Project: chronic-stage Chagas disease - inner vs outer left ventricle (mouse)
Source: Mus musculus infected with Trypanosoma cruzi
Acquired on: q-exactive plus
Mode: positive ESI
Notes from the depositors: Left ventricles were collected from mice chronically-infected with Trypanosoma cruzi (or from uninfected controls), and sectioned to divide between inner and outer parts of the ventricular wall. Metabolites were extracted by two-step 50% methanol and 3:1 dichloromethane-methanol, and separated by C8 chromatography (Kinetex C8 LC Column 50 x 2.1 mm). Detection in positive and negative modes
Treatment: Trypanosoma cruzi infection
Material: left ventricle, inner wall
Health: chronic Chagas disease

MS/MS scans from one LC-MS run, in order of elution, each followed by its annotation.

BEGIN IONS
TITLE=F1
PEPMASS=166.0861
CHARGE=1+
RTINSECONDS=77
65.0392 4
67.0548 20 C5H7+
70.0322 3
95.0496 5 C6H7O+
103.0543 7 C8H7+
120.0809 100 C8H10N+
124.0870 4
138.0550 28 C7H8NO2+
142.9667 9
166.0858 8 C9H12NO2+ (precursor)
END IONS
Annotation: Composition C9H12NO2+; not identified further. Likely class: Carboxylic acids and derivatives.

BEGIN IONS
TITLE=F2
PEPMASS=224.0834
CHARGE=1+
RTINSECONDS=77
67.0549 10 C5H7+
73.0289 4
125.0153 100 C7H6Cl+
137.9642 4
141.0102 5 C7H6ClO+
151.0310 4 C9H8Cl+
155.9746 12
163.0306 10 C10H8Cl+
177.9561 9
179.0619 31 C11H12Cl+
189.0468 7 C12H10Cl+
200.9725 10
207.0568 65 C12H12ClO+
224.0832 21 C12H15ClNO+ (precursor)
END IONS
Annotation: Composition C12H15ClNO+; not identified further. Likely class: Benzene and substituted derivatives.

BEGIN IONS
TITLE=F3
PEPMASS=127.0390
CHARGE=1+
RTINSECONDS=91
53.0393 5 C4H5+
55.0186 4 C3H3O+
57.0342 2 C3H5O+
71.0497 5 C4H7O+
79.0546 2
81.0339 9 C5H5O+
81.0703 7
84.0448 4
85.0652 2
99.0443 2 C5H7O2+
109.0286 17 C6H5O2+
109.0398 2
110.0238 8
127.0389 100 C6H7O3+ (precursor)
END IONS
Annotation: Composition C6H7O3+; not identified further.

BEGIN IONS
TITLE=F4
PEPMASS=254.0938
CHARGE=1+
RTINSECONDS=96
87.0447 12 C4H7O2+
116.0619 3
125.0151 38 C7H6Cl+
138.9944 12 C7H4ClO+
142.0777 28 C11H10+•
151.0308 40 C9H8Cl+
152.0261 10 C8H7ClN+
163.0308 15 C10H8Cl+
177.0464 36 C11H10Cl+
195.0566 25 C11H12ClO+
205.0409 19 C12H10ClO+
209.0241 20
236.0838 17 C13H15ClNO+
254.0936 100 C13H17ClNO2+ (precursor)
END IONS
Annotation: Likely formula C13H16ClNO2 ([M+H]+, ion C13H17ClNO2+). Likely class: Benzene and substituted derivatives.
Chance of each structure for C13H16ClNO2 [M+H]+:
- Cyclohexanone, 2-(2-chlorophenyl)-6-hydroxy-2-(methylamino), CNC1(c2ccccc2Cl)CCCC(O)C1=O (0.26)
- 4-Hydroxyketamine, CNC1(c2ccccc2Cl)CC(O)CCC1=O (0.12)
- CNC1(c2ccccc2Cl)CCC(O)CC1=O (0.11)
- something else (0.51)

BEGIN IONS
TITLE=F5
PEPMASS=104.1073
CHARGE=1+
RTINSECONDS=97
58.0658 13 C3H8N+ dimethyliminium
60.0814 32 C3H10N+ protonated trimethylamine
61.0402 2
62.9297 23
87.0445 2
97.0077 3
104.1072 100 C5H14NO+ (precursor)
END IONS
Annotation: Choline, C[N+](C)(C)CCO; C5H14NO, [M]+. No standard was run. Likely class: Organonitrogen compounds.
Chance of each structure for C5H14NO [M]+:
- Choline, C[N+](C)(C)CCO (0.95)
- something else (0.05)

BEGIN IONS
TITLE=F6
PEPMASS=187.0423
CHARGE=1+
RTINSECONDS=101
55.9351 36
79.0548 32 C6H7+
88.0219 48
90.9479 17
91.0546 43 C7H7+
95.0860 16 C7H11+
103.0543 18 C8H7+
105.0701 100 C8H9+
106.0779 99 C8H10+•
107.0858 27 C8H11+
123.0806 60 C8H11O+
128.9508 18
163.9399 28
187.0416 38 C8H11O3S+ (precursor)
END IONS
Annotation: Likely formula C8H10O3S ([M+H]+, ion C8H11O3S+). Likely class: Benzene and substituted derivatives.
Chance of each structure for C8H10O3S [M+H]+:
- 3,5-dimethylbenzenesulfonic acid, Cc1cc(C)cc(S(=O)(=O)O)c1 (0.12)
- 3,4-dimethylbenzenesulfonic acid, Cc1ccc(S(=O)(=O)O)cc1C (0.07)
- something else (0.81)

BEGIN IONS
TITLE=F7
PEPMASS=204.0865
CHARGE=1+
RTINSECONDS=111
60.0451 12 C2H6NO+
60.0814 9 C3H10N+
84.0448 57 C4H6NO+
85.0288 100 C4H5O2+
96.0447 12 C5H6NO+
98.0602 7 C5H8NO+
105.0702 8
126.0550 55 C6H8NO2+
138.0549 45 C7H8NO2+
144.0653 19 C6H10NO3+
145.0491 11 C6H9O4+
168.0656 8 C8H10NO3+
181.0154 9
204.0867 8 C8H14NO5+ (precursor)
END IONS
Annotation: Composition C8H14NO5+; not identified further. Likely class: Organooxygen compounds.

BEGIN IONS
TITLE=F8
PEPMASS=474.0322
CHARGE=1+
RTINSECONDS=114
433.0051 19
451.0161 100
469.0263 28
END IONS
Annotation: No annotation.

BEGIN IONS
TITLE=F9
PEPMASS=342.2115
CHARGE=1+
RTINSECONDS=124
59.0498 6 C3H7O+
87.0444 100 C4H7O2+
89.0601 17 C4H9O2+
90.0635 4
103.0393 15 C4H7O3+
104.0426 5
113.0598 5 C6H9O2+
131.0702 19 C6H11O3+
133.0858 8
134.0892 3
175.0962 5 C8H15O4+
219.1221 8
307.1743 3
319.0080 4
END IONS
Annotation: Likely formula C14H28O8 ([M+NH4]+, ion C14H32NO8+).
Chance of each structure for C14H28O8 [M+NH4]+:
- formylmethyl hexaethylene glycol, O=CCOCCOCCOCCOCCOCCOCCO (0.19)
- O=C(O)CCCOCCOCCOCCOCCOCCO (in silico) (0.04)
- 1,4,7,10,13,16-hexaoxacycloicosane-18,19-diol, OC1COCCOCCOCCOCCOCCOCC1O (0.04)
- something else (0.73)

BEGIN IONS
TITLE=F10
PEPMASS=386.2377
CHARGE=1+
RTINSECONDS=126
59.0498 4 C3H7O+
60.0563 4
69.0340 4
73.0290 3
87.0444 100 C4H7O2+
89.0601 19 C4H9O2+
113.0598 9 C6H9O2+
131.0703 11 C6H11O3+
133.0858 10
175.0961 7 C8H15O4+
END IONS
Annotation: Likely formula C16H32O9 ([M+NH4]+, ion C16H36NO9+).
Chance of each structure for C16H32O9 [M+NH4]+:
- CC(=O)OCCOCCOCCOCCOCCOCCOCCO (in silico) (0.07)
- COC(=O)CCOCCOCCOCCOCCOCCOCCO (0.03)
- something else (0.90)

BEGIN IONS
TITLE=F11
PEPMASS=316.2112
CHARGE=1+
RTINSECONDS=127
62.0607 5 C2H8NO+
81.0703 15 C6H9+
84.0812 11 C5H10N+
102.0916 100 C5H12NO+
115.0391 7 C5H7O3+
123.1169 19 C9H15+
128.1069 4
316.2110 53 C16H30NO5+ (precursor)
END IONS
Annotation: Likely formula C16H29NO5 ([M+H]+, ion C16H30NO5+). Likely class: Fatty Acyls.
Chance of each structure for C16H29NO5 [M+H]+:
- COC(=O)CCC(=O)OCCN1C(C)(C)CC(O)CC1(C)C (0.11)
- CC1(C)CC(OC(=O)CCCC(=O)O)CC(C)(C)N1CCO (in silico) (0.03)
- COC(=O)CCC(=O)OC1CC(C)(C)N(CCO)C(C)(C)C1 (in silico) (0.03)
- something else (0.83)

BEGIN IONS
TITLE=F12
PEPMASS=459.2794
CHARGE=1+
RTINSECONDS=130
87.0444 8 C4H7O2+
89.0601 100 C4H9O2+
133.0858 58
177.1119 15
END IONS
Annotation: Composition C20H43O11+; not identified further. Likely class: Organooxygen compounds.

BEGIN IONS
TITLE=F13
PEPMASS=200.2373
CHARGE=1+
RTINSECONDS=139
56.0502 2
57.0705 18 C4H9+
71.0861 8 C5H11+
74.0241 1
74.0606 1
85.1016 3 C6H13+
102.0552 3
120.0808 1
136.0617 11
162.9937 1
200.2370 100 C13H30N+ (precursor)
END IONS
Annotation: Composition C13H30N+; not identified further. Likely class: Organonitrogen compounds.

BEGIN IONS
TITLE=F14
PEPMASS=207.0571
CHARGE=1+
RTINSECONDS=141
67.0548 11 C5H7+
95.0494 3
125.0152 100 C7H6Cl+
138.9944 8 C7H4ClO+
141.0100 7 C7H6ClO+
151.0307 6 C9H8Cl+
154.0775 4
163.0307 10 C10H8Cl+
165.0100 10 C9H6ClO+
179.0620 29 C11H12Cl+
189.0462 5 C12H10Cl+
207.0568 47 C12H12ClO+ (precursor)
END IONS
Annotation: Composition C12H12ClO+; not identified further.
Chance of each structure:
- 2-(2-chlorophenyl)-2-hydroxycyclohexan-1-one, O=C1CCCCC1(O)c1ccccc1Cl as [M+H-H2O]+ (0.22)
- 2-(4-chlorophenyl)cyclohex-2-en-1-one, O=C1CCCC=C1c1ccc(Cl)cc1 as [M+H]+ (0.04)
- 2-[(2-chlorophenyl)methylidene]cyclopentan-1-one, O=C1CCCC1=Cc1ccccc1Cl as [M+H]+ (0.04)
- something else (0.70)

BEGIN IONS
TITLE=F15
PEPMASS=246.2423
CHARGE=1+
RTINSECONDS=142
55.0549 5 C4H7+
58.0658 62 C3H8N+
62.0607 7 C2H8NO+
69.0704 4 C5H9+
83.0859 2
84.0811 3 C5H10N+
100.0760 9 C5H10NO+
117.1022 5
142.1225 3
228.2317 15 C14H30NO+
246.2422 100 C14H32NO2+ (precursor)
END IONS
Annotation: Likely formula C14H31NO2 ([M+H]+, ion C14H32NO2+).
Chance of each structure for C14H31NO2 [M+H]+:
- 2-hydroxy-N,N-dimethyldodecan-1-amine oxide, CCCCCCCCCCC(O)C[N+](C)(C)[O-] (0.21)
- something else (0.79)

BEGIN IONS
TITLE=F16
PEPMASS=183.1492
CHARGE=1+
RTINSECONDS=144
55.0549 5 C4H7+
57.0705 24 C4H9+
72.0813 100 C4H10N+
83.0495 5 C5H7O+
100.0759 35 C5H10NO+
113.9638 8
156.1381 6 C9H18NO+
END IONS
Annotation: Composition C10H19N2O+; not identified further.

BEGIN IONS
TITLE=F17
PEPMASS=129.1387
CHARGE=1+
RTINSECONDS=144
58.0658 18 C3H8N+
72.0813 26 C4H10N+
84.0812 49 C5H10N+
112.1122 100 C7H14N+
129.1386 31 C7H17N2+ (precursor)
END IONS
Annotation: Likely formula C7H16N2 ([M+H]+, ion C7H17N2+). Likely class: Organonitrogen compounds.
Chance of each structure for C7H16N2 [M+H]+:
- 3-pyrrolidin-1-ylpropan-1-amine, NCCCN1CCCC1 (0.23)
- something else (0.77)

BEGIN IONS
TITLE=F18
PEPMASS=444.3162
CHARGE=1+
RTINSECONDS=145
57.0706 14 C4H9+
81.0703 9 C6H9+
84.0812 10
89.0601 100 C4H9O2+
99.0443 14 C5H7O2+
101.0964 10 C6H13O+
123.1169 10 C9H15+
133.0859 42
145.1222 22 C8H17O2+
177.1119 18
189.1483 10 C10H21O3+
216.1227 19 C10H18NO4+
230.1382 20 C11H20NO4+
427.2892 19 C20H43O9+
END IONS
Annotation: Composition C20H46NO9+; not identified further. Likely class: Organooxygen compounds.

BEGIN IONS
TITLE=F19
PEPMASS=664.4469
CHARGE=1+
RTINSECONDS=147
55.0549 9 C4H7+
57.0706 13 C4H9+
73.0653 7 C4H9O+
83.0860 4 C6H11+
87.0444 11 C4H7O2+
89.0601 100 C4H9O2+
101.0964 10 C6H13O+
117.0911 8 C6H13O2+
131.0702 3
133.0859 46
145.1221 20 C8H17O2+
177.1119 17
189.1483 11 C10H21O3+
221.1379 4
END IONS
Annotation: Likely formula C30H62O14 ([M+NH4]+, ion C30H66NO14+). Likely class: Organooxygen compounds.
Chance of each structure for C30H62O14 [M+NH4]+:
- CCCCOCCOCCOCCOCCOCCOCCOCCOCCOCCOCCOCCOCCOCCO (in silico) (0.19)
- CC(C)COCCOCCOCCOCCOCCOCCOCCOCCOCCOCCOCCOCCOCCO (0.05)
- something else (0.76)

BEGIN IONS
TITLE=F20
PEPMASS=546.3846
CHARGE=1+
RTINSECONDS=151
55.0549 6 C4H7+
71.0860 29 C5H11+
73.0653 6 C4H9O+
87.0444 9 C4H7O2+
89.0600 100 C4H9O2+
115.1119 7 C7H15O+
117.0911 7 C6H13O2+
133.0858 44
159.1377 16 C9H19O2+
177.1119 18
203.1639 10 C11H23O3+
221.1377 4 C10H21O5+
529.3580 8 C25H53O11+
546.3865 3 C25H56NO11+ (precursor)
END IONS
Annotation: Likely formula C25H52O11 ([M+NH4]+, ion C25H56NO11+). Likely class: Organooxygen compounds.
Chance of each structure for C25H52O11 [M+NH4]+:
- CCCCCOCCOCCOCCOCCOCCOCCOCCOCCOCCOCCO (0.22)
- CC(C)CCOCCOCCOCCOCCOCCOCCOCCOCCOCCOCCO (0.19)
- CCC(C)COCCOCCOCCOCCOCCOCCOCCOCCOCCOCCO (0.17)
- something else (0.42)
